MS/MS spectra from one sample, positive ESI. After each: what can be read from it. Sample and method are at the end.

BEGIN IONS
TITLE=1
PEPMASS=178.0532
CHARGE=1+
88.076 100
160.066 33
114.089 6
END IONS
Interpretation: The ion is C6H12NO3S+. Elutes at 495 s. Energy setting: 35.

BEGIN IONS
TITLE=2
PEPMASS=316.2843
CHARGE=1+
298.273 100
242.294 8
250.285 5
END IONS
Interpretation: The ion is C18H38NO3+. Elutes at 2010 s. Energy setting: 35.

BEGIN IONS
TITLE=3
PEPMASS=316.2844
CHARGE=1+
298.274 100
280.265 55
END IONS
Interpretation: The ion is C18H38NO3+. Elutes at 2039 s. Energy setting: 35.
Chance of each structure for C18H37NO3 [M+H]+: Prosopine, CC(O)CCCCCCCCCCC1CCC(O)C(CO)N1: 0.32; none of these: 0.68

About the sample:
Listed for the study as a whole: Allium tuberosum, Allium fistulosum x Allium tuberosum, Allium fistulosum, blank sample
Instrument: LTQ-FT (Thermo Fisher Scientific)
Run details: organism: Allium fistulosum; cultivar: Nissatonegi; tissue: leaf
Dataset: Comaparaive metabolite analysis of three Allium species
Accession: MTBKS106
